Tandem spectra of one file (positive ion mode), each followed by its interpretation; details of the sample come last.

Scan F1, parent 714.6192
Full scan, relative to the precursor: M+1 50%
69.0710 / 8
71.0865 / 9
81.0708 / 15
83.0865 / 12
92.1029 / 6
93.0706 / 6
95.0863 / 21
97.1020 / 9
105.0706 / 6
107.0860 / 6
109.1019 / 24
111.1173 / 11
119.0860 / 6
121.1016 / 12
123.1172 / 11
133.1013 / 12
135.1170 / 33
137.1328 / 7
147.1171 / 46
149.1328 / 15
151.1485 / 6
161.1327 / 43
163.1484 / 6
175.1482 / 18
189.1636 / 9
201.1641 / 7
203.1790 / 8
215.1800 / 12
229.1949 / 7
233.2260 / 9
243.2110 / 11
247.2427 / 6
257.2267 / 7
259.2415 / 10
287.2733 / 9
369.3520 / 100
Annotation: Level 3: CE 22:6 | C49H76O2 | [M+NH4]+. Retention 212 s. CE 30.
Peaks: 247.2427 C18H31+ | 215.1800 C16H23+ | 201.1641 C15H21+ | 175.1482 C13H19+ | 163.1484 C12H19+ | 161.1327 C12H17+ | 151.1485 C11H19+ | 149.1328 C11H17+ | 147.1171 C11H15+ | 137.1328 C10H17+ | 135.1170 C10H15+ | 133.1013 C10H13+ | 123.1172 C9H15+ | 121.1016 C9H13+ | 119.0860 C9H11+ | 111.1173 C8H15+ | 109.1019 C8H13+ | 107.0860 C8H11+ | 105.0706 C8H9+ | 97.1020 C7H13+ | 95.0863 C7H11+ | 93.0706 C7H9+ | 83.0865 C6H11+ | 81.0708 C6H9+ | 71.0865 C5H11+ | 69.0710 C5H9+

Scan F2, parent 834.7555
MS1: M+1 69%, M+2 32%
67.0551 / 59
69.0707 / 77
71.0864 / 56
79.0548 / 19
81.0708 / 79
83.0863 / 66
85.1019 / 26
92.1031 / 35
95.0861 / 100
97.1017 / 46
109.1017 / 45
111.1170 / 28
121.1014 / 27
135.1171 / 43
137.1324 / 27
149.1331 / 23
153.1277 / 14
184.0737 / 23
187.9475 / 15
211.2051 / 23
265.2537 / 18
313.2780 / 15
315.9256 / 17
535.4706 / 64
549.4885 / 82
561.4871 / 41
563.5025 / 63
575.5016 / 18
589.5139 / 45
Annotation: Ion C52H100NO6+, likely [M+NH4]+ of C52H96O6; structure open. (p = 0.94). Retention 213 s. CE 30.
Peaks: 313.2780 C22H35N+• | 265.2537 C18H33O+ | 184.0737 C9H12O4+• | 153.1277 C10H17O+ | 149.1331 C11H17+ | 137.1324 C10H17+ | 135.1171 C10H15+ | 121.1014 C9H13+ | 111.1170 C8H15+ | 109.1017 C8H13+ | 97.1017 C7H13+ | 95.0861 C7H11+ | 85.1019 C6H13+ | 83.0863 C6H11+ | 81.0708 C6H9+ | 79.0548 C6H7+ | 71.0864 C5H11+ | 69.0707 C5H9+ | 67.0551 C5H7+

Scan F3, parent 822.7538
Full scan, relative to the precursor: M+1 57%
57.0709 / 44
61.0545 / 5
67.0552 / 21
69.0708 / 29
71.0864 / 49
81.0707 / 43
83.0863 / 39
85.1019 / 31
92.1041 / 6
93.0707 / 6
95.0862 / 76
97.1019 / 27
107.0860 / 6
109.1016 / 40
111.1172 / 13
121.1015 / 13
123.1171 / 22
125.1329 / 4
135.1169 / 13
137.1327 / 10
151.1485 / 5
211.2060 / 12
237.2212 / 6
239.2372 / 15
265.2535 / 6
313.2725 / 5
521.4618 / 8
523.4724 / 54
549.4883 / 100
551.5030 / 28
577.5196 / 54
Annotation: Lipid: TG 48:1 (C51H96O6, [M+NH4]+). Retention 214 s. CE 30.
Peaks: 265.2535 C18H33O+ | 211.2060 C14H27O+ | 151.1485 C11H19+ | 137.1327 C10H17+ | 135.1169 C10H15+ | 125.1329 C9H17+ | 123.1171 C9H15+ | 121.1015 C9H13+ | 111.1172 C8H15+ | 109.1016 C8H13+ | 107.0860 C8H11+ | 97.1019 C7H13+ | 95.0862 C7H11+ | 93.0707 C7H9+ | 85.1019 C6H13+ | 83.0863 C6H11+ | 81.0707 C6H9+ | 71.0864 C5H11+ | 69.0708 C5H9+ | 67.0552 C5H7+ | 57.0709 C4H9+

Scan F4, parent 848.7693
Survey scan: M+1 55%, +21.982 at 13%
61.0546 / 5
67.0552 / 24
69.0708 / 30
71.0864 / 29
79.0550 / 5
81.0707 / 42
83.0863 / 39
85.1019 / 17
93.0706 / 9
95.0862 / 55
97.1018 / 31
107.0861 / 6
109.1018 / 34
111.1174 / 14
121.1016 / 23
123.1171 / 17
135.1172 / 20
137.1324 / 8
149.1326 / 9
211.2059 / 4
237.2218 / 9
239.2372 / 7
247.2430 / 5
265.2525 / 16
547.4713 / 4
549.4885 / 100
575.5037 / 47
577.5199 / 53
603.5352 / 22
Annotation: triacylglycerol; TG 50:2; C53H98O6; [M+NH4]+. Retention 214 s. CE 30.
Peaks: 577.5199 C37H69O4+ | 247.2430 C18H31+ | 237.2218 C16H29O+ | 211.2059 C14H27O+ | 149.1326 C11H17+ | 137.1324 C10H17+ | 135.1172 C10H15+ | 123.1171 C9H15+ | 121.1016 C9H13+ | 111.1174 C8H15+ | 109.1018 C8H13+ | 107.0861 C8H11+ | 97.1018 C7H13+ | 95.0862 C7H11+ | 93.0706 C7H9+ | 85.1019 C6H13+ | 83.0863 C6H11+ | 81.0707 C6H9+ | 79.0550 C6H7+ | 71.0864 C5H11+ | 69.0708 C5H9+ | 67.0552 C5H7+

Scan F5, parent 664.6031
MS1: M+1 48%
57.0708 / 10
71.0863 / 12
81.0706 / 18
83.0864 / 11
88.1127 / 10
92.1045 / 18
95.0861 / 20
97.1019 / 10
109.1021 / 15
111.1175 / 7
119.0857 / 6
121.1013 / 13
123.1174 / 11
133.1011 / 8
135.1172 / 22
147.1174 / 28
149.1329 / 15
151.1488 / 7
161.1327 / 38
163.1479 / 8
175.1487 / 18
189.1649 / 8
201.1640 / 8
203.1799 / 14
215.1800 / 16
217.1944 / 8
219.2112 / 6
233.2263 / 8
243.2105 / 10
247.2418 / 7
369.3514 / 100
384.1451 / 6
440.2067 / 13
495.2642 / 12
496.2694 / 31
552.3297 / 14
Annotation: [M+NH4]+ of CE 18:3, C45H74O2 (rule-based lipid annotation). Double-bond position and branching are not determined. Retention 214 s. CE 30.
Peaks: 219.2112 C16H27+ | 215.1800 C16H23+ | 203.1799 C15H23+ | 201.1640 C15H21+ | 189.1649 C14H21+ | 175.1487 C13H19+ | 161.1327 C12H17+ | 151.1488 C11H19+ | 149.1329 C11H17+ | 147.1174 C11H15+ | 135.1172 C10H15+ | 133.1011 C10H13+ | 123.1174 C9H15+ | 121.1013 C9H13+ | 119.0857 C9H11+ | 111.1175 C8H15+ | 109.1021 C8H13+ | 97.1019 C7H13+ | 95.0861 C7H11+ | 88.1127 C5H14N+ | 83.0864 C6H11+ | 81.0706 C6H9+ | 71.0863 C5H11+ | 57.0708 C4H9+

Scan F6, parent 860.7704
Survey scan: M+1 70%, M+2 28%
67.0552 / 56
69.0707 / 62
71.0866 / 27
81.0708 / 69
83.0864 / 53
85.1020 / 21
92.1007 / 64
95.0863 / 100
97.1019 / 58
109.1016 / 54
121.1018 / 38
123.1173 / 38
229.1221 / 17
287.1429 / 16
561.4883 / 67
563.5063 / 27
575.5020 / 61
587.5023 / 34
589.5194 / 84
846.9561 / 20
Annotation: Ion C54H102NO6+, likely [M+NH4]+ of C54H98O6; structure open. (p = 0.95). Retention 214 s. CE 30.
Peaks: 563.5063 C36H67O4+ | 123.1173 C9H15+ | 121.1018 C9H13+ | 109.1016 C8H13+ | 97.1019 C7H13+ | 95.0863 C7H11+ | 85.1020 C6H13+ | 83.0864 C6H11+ | 81.0708 C6H9+ | 71.0866 C5H11+ | 69.0707 C5H9+ | 67.0552 C5H7+

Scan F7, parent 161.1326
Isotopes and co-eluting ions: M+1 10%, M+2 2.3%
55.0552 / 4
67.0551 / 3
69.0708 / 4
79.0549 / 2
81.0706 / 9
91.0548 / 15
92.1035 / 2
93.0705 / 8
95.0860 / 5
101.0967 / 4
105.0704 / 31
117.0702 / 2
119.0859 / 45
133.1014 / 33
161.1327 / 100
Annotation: Ion formula C12H17+; adduct and structure open. Possibly formed in the source. (p = 0.99). Retention 214 s. CE 30.
Peaks: 161.1327 C12H17+ (precursor) | 133.1014 C10H13+ (C2H4 lost) | 119.0859 C9H11+ (C3H6 lost) | 117.0702 C9H9+ (C3H8 lost) | 105.0704 C8H9+ (C4H8 lost) | 95.0860 C7H11+ (C5H6 lost) | 93.0705 C7H9+ (C5H8 lost) | 91.0548 C7H7+ (C5H10 lost) | 81.0706 C6H9+ (C6H8 lost) | 79.0549 C6H7+ (C6H10 lost) | 69.0708 C5H9+ (C7H8 lost) | 67.0551 C5H7+ (C7H10 lost) | 55.0552 C4H7+

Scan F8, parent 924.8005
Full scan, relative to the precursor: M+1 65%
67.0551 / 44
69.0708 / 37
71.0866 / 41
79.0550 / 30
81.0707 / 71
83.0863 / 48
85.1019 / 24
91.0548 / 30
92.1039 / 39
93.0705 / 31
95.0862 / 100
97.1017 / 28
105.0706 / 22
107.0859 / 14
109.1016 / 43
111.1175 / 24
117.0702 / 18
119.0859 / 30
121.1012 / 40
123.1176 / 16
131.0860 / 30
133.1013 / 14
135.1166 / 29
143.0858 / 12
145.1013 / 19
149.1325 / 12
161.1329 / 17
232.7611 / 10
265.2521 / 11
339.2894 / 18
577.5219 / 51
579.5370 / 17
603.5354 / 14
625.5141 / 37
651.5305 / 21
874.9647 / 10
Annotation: Tentative composition C59H106NO6+. Retention 215 s. CE 30.
Peaks: 579.5370 C37H71O4+ | 577.5219 C37H69O4+ | 161.1329 C12H17+ | 149.1325 C11H17+ | 145.1013 C11H13+ | 143.0858 C11H11+ | 135.1166 C10H15+ | 133.1013 C10H13+ | 131.0860 C10H11+ | 123.1176 C9H15+ | 121.1012 C9H13+ | 119.0859 C9H11+ | 117.0702 C9H9+ | 111.1175 C8H15+ | 109.1016 C8H13+ | 107.0859 C8H11+ | 105.0706 C8H9+ | 97.1017 C7H13+ | 95.0862 C7H11+ | 93.0705 C7H9+ | 91.0548 C7H7+ | 85.1019 C6H13+ | 83.0863 C6H11+ | 81.0707 C6H9+ | 79.0550 C6H7+ | 71.0866 C5H11+ | 69.0708 C5H9+ | 67.0551 C5H7+

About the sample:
Species: Homo sapiens
Mass spectrometer: Thermo Q Exactive Orbitrap
Sample: strain: A375; material: melanoma cells; method: positive ion mode, C18 reversed phase; extract: methanol; chromatography: Reversed phase; Phenomenex Kinetex C18 (30 x 2.1mm,1.7 um)
Project: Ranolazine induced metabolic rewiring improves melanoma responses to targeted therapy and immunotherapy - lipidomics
